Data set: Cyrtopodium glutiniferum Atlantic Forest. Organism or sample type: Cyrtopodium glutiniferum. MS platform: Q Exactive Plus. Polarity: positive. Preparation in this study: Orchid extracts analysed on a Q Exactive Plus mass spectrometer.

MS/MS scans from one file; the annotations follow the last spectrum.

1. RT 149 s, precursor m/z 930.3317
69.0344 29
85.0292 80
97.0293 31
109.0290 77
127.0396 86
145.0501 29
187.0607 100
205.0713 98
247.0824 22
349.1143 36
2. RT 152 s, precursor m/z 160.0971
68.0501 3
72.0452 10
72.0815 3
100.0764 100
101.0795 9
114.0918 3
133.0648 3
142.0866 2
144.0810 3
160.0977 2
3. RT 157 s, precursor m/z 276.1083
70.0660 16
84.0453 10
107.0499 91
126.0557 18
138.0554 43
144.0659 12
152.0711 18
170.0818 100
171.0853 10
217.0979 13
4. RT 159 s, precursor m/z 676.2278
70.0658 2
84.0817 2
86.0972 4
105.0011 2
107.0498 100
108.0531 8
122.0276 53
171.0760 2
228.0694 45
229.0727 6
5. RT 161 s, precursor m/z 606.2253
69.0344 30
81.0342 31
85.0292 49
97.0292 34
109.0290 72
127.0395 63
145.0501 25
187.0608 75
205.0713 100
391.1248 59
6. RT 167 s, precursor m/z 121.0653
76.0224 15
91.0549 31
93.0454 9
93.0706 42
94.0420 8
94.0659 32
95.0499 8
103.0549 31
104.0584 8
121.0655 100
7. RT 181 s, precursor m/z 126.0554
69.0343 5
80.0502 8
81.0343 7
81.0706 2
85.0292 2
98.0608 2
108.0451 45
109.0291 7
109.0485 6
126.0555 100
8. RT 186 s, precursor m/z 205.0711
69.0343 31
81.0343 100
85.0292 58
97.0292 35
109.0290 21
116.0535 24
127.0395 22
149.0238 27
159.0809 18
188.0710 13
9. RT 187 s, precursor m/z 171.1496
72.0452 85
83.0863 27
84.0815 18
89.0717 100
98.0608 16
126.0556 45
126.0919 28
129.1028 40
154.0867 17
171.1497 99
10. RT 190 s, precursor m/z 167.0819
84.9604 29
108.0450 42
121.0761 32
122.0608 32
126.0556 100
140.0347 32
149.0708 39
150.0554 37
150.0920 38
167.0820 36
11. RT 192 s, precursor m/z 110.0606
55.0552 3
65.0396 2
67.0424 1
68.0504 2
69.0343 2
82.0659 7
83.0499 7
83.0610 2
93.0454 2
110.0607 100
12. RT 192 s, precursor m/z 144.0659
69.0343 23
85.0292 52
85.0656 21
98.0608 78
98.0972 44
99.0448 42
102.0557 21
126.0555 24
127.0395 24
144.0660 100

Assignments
1 (930.3317): Likely formula C34H56O28 ([M+NH4]+, ion C34H60NO28+). Class: Organooxygen compounds.
Assigned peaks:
- m/z 349.1143 C14H21O10+
- m/z 247.0824 C10H15O7+
- m/z 205.0713 C8H13O6+
- m/z 187.0607 C8H11O5+
- m/z 145.0501 C6H9O4+
- m/z 127.0396 C6H7O3+
- m/z 109.0290 C6H5O2+
- m/z 97.0293 C5H5O2+
- m/z 85.0292 C4H5O2+
- m/z 69.0344 C4H5O+
2 (160.0971): Composition C7H14NO3+; not identified further.
Assigned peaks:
- m/z 160.0977 C7H14NO3+ (precursor)
- m/z 100.0764 C5H10NO+
- m/z 72.0452 C3H6NO+
3 (276.1083): Best ion formula, uncertain: C11H18NO7+.
Assigned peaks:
- m/z 170.0818 C8H12NO3+
- m/z 152.0711 C8H10NO2+
- m/z 144.0659 C6H10NO3+
- m/z 138.0554 C7H8NO2+
- m/z 126.0557 C6H8NO2+
- m/z 107.0499 C7H7O+
- m/z 84.0453 C4H6NO+
- m/z 70.0660 C4H8N+
4 (676.2278): Unknown.
5 (606.2253): Likely formula C22H36O18 ([M+NH4]+, ion C22H40NO18+). Class: Organooxygen compounds.
Assigned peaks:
- m/z 205.0713 C8H13O6+
- m/z 187.0608 C8H11O5+
- m/z 145.0501 C6H9O4+
- m/z 127.0395 C6H7O3+
- m/z 109.0290 C6H5O2+
- m/z 97.0292 C5H5O2+
- m/z 85.0292 C4H5O2+
- m/z 81.0342 C5H5O+
- m/z 69.0344 C4H5O+
6 (121.0653): Composition C8H9O+; not identified further.
Assigned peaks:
- m/z 121.0655 C8H9O+ (precursor)
- m/z 103.0549 C8H7+
- m/z 95.0499 C6H7O+
- m/z 94.0420 C6H6O+•
- m/z 93.0706 C7H9+
- m/z 91.0549 C7H7+
7 (126.0554): Composition C6H8NO2+; not identified further.
Assigned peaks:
- m/z 126.0555 C6H8NO2+ (precursor)
- m/z 109.0291 C6H5O2+
- m/z 108.0451 C6H6NO+
- m/z 98.0608 C5H8NO+
- m/z 85.0292 C4H5O2+
- m/z 81.0343 C5H5O+
- m/z 80.0502 C5H6N+
- m/z 69.0343 C4H5O+
8 (205.0711): Composition C8H13O6+; not identified further.
Assigned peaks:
- m/z 127.0395 C6H7O3+
- m/z 109.0290 C6H5O2+
- m/z 97.0292 C5H5O2+
- m/z 85.0292 C4H5O2+
- m/z 81.0343 C5H5O+
- m/z 69.0343 C4H5O+
9 (171.1496): Likely formula C9H18N2O ([M+H]+, ion C9H19N2O+).
Chance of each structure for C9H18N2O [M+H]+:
- 19% 3-Cyclohexyl-1,1-dimethylurea, CN(C)C(=O)NC1CCCCC1
- 81% something else
Assigned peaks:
- m/z 171.1497 C9H19N2O+ (precursor)
- m/z 129.1028 C6H13N2O+
- m/z 126.0919 C7H12NO+
- m/z 98.0608 C5H8NO+
- m/z 89.0717 C3H9N2O+
- m/z 84.0815 C5H10N+
- m/z 83.0863 C6H11+
- m/z 72.0452 C3H6NO+
10 (167.0819): Composition C8H11N2O2+; not identified further.
Assigned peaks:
- m/z 167.0820 C8H11N2O2+ (precursor)
- m/z 150.0554 C8H8NO2+
- m/z 149.0708 C8H9N2O+
- m/z 126.0556 C6H8NO2+
- m/z 122.0608 C7H8NO+
- m/z 121.0761 C7H9N2+
- m/z 108.0450 C6H6NO+
11 (110.0606): Composition C6H8NO+; not identified further.
Assigned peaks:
- m/z 110.0607 C6H8NO+ (precursor)
- m/z 83.0499 C5H7O+
- m/z 82.0659 C5H8N+
- m/z 69.0343 C4H5O+
- m/z 68.0504 C4H6N+
- m/z 65.0396 C5H5+
- m/z 55.0552 C4H7+
12 (144.0659): Composition C6H10NO3+; not identified further. Possibly formed in the source.
Assigned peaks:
- m/z 144.0660 C6H10NO3+ (precursor)
- m/z 127.0395 C6H7O3+
- m/z 126.0555 C6H8NO2+
- m/z 102.0557 C4H8NO2+
- m/z 99.0448 C5H7O2+
- m/z 98.0608 C5H8NO+
- m/z 85.0656 C5H9O+
- m/z 85.0292 C4H5O2+
- m/z 69.0343 C4H5O+
